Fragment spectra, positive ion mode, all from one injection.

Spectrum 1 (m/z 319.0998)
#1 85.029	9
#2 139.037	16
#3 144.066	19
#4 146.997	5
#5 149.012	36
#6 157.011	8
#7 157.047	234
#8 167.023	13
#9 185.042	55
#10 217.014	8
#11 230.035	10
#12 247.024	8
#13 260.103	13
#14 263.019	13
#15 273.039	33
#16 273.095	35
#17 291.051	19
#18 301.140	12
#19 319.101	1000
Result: C11H20NaO9+; most likely C11H20O9 as [M+Na]+. No structure assigned. It comes off at 130 s.

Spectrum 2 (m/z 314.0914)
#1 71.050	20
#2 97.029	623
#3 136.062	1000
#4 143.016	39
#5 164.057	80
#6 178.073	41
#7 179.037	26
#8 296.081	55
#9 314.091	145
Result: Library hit: 5'-Deoxy-5'-(methylsulfinyl)adenosine; C11H15N5O4S; [M+H]+; CS(=O)CC1OC(n2cnc3c(N)ncnc32)C(O)C1O. It comes off at 137 s.

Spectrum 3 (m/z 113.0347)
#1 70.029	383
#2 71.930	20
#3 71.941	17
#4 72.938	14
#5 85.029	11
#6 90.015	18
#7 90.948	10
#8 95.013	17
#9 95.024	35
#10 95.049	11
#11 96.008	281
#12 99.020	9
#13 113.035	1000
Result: [M+H]+ of Uracil (C4H4N2O2); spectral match. c1c[nH]c(=O)[nH]c1=O. It comes off at 119 s.

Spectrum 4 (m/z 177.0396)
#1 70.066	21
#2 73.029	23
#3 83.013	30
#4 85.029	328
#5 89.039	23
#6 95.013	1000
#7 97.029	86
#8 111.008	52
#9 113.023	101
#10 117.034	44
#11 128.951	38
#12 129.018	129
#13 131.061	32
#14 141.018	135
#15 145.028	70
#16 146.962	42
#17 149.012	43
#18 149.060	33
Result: Level 3: C6H8O6 | [M+H]+ | Ascorbic acid or isomer | C1(C(O)CO)OC(=O)C(O)=C1O The spectrum does not separate it from OCC(O)c1oc(O)c(O)c1O. It comes off at 189 s.

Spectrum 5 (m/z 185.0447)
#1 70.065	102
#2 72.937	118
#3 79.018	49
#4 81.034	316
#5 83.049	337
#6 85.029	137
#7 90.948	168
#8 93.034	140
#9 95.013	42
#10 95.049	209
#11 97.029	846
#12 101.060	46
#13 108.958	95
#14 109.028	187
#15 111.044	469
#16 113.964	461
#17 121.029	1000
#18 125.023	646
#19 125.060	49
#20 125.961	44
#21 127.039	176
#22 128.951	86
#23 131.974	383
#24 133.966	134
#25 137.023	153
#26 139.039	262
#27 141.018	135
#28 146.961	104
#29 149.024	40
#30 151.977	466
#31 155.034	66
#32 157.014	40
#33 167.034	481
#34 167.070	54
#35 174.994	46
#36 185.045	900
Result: Level 4: C8H9O5+. It comes off at 155 s.

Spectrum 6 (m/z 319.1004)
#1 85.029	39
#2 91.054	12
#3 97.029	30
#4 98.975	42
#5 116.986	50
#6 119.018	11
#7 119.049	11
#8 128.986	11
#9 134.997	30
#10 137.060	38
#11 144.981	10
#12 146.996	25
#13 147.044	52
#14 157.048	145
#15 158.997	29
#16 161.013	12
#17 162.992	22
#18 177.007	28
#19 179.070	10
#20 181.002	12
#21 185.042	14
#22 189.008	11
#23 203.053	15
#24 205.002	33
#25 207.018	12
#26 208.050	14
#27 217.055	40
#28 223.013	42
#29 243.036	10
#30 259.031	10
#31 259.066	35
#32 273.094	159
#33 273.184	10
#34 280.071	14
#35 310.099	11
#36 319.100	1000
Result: C11H20NaO9+; most likely C11H20O9 as [M+Na]+. No structure assigned. It comes off at 175 s.

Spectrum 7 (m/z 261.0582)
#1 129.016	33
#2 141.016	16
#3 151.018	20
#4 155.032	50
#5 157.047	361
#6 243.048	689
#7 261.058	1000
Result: C8H14NaO8+; most likely C8H14O8 as [M+Na]+. No structure assigned. It comes off at 146 s.
Possible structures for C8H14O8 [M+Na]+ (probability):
  3-Deoxy-manno-oct-2-ulosonic acid, O=C(O)C1(O)CC(O)C(O)C(C(O)CO)O1, p=0.29
  O=C(O)C1(O)CC(O)C(C(O)C(O)CO)O1, p=0.04
  CC(O)C(O)C(O)C(O)C(O)C(=O)C(=O)O (in silico), p=0.03
  none of these, p=0.64

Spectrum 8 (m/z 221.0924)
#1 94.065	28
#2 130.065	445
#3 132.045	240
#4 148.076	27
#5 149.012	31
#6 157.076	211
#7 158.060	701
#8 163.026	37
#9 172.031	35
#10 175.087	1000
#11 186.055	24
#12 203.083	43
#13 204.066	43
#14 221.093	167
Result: C11H13N2O3+; most likely C11H12N2O3 as [M+H]+. No structure assigned. Likely class: Indoles and derivatives. It comes off at 123 s.
Possible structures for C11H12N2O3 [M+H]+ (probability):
  Oxindolylalanine, NC(CC1C(=O)Nc2ccccc21)C(=O)O, p=0.38
  O=C(O)C1CC2c3ccccc3NOC2N1, p=0.04
  2-(3-amino-2-oxo-3,4-dihydro-1H-quinolin-4-yl)acetic acid, NC1C(=O)Nc2ccccc2C1CC(=O)O, p=0.04
  O=C(O)C1CC2(O)c3ccccc3NC2N1, p=0.03
  none of these, p=0.51

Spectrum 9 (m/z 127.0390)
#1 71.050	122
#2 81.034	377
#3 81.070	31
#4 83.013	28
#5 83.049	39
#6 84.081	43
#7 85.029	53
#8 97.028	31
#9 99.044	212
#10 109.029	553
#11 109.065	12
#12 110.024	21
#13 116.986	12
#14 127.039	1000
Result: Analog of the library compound (Cc1cc(O)c(C)o1); mass difference +13.9793, +O -H2. 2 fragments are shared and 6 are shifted. Formula C6H6O3, [M+H]+. Reads as CH2 oxidized to a carbonyl. Treat the relationship as a lead only. It comes off at 161 s.

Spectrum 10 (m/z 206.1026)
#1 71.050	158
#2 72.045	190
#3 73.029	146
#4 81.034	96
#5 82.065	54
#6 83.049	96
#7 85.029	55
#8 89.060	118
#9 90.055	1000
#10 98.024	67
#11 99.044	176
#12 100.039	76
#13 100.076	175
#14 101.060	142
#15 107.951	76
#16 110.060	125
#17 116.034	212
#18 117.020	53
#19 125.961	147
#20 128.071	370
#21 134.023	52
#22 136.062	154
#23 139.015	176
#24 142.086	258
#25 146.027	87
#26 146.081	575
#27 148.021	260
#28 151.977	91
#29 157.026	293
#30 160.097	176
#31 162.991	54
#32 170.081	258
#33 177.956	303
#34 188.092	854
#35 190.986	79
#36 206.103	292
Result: C8H16NO5+; most likely C8H15NO5 as [M+H]+. No structure assigned. It comes off at 150 s.
Possible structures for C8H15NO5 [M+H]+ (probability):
  3-[(2,3-dihydroxy-3-methylbutanoyl)amino]propanoic acid, CC(C)(O)C(O)C(=O)NCCC(=O)O, p=0.10
  none of these, p=0.90

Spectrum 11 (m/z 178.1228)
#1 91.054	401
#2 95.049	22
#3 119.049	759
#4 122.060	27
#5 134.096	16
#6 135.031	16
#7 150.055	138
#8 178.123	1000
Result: Composition C11H16NO+; not identified further. It comes off at 163 s.
Possible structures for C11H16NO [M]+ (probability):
  [(E)-2-(4-hydroxyphenyl)ethenyl]-trimethylazanium, C[N+](C)(C)C=Cc1ccc(O)cc1, p=0.12
  trimethyl(phenacyl)azanium, C[N+](C)(C)CC(=O)c1ccccc1, p=0.10
  trimethyl-(4-methylbenzoyl)azanium, Cc1ccc(C(=O)[N+](C)(C)C)cc1, p=0.06
  (2-formylphenyl)methyl-trimethylazanium, C[N+](C)(C)Cc1ccccc1C=O, p=0.05
  none of these, p=0.67

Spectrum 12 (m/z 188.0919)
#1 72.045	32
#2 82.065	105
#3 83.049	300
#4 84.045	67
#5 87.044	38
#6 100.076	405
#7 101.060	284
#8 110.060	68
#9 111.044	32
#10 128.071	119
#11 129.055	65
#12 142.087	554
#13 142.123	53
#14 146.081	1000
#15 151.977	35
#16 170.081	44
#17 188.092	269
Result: Composition C8H14NO4+; not identified further. It comes off at 149 s.

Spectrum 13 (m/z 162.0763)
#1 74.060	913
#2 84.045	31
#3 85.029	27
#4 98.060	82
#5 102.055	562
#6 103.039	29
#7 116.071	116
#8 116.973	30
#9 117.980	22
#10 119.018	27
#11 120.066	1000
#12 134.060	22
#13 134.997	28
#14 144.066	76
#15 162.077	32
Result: C6H12NO4+; most likely C6H11NO4 as [M+H]+. No structure assigned. It comes off at 138 s.
Possible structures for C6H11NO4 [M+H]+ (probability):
  N-acetyl-threonine, CC(=O)NC(C(=O)O)C(C)O, p=0.35
  none of these, p=0.65

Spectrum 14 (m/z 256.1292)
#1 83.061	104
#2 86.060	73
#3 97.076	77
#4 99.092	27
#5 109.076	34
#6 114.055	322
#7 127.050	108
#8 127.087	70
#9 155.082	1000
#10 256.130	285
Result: Composition C11H18N3O4+; not identified further. Likely class: Carboxylic acids and derivatives. It comes off at 133 s.

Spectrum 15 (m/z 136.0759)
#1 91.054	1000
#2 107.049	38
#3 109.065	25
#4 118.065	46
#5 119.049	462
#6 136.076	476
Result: Composition C8H10NO+; not identified further. May be an in-source fragment. It comes off at 123 s.

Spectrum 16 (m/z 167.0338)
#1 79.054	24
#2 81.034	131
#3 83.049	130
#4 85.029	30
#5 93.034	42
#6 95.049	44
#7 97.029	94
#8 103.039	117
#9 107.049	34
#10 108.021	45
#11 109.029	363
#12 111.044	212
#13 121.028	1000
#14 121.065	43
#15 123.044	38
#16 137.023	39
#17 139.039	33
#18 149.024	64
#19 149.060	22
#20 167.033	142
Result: Composition C8H7O4+; not identified further. It comes off at 156 s.

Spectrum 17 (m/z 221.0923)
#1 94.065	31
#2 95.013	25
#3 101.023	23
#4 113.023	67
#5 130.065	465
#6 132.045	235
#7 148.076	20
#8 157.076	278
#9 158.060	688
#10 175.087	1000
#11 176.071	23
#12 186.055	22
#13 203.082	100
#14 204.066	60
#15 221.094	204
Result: C11H13N2O3+; most likely C11H12N2O3 as [M+H]+. No structure assigned. It comes off at 152 s.
Possible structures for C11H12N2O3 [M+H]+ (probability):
  Oxindolylalanine, NC(CC1C(=O)Nc2ccccc21)C(=O)O, p=0.38
  O=C(O)C1CC2c3ccccc3NOC2N1, p=0.04
  2-(3-amino-2-oxo-3,4-dihydro-1H-quinolin-4-yl)acetic acid, NC1C(=O)Nc2ccccc2C1CC(=O)O, p=0.04
  O=C(O)C1CC2(O)c3ccccc3NC2N1, p=0.03
  none of these, p=0.51

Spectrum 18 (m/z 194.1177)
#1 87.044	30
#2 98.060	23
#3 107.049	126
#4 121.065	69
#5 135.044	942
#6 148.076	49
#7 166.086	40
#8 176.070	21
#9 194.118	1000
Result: Composition C11H16NO2+; not identified further. It comes off at 137 s.

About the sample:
Species named by the depositors: Solanum lycopersicum
Instrument: Q Exactive
Extract: methanol-water (1:1)
Method: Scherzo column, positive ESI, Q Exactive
Study: Tomato Endophyte Positive Mode
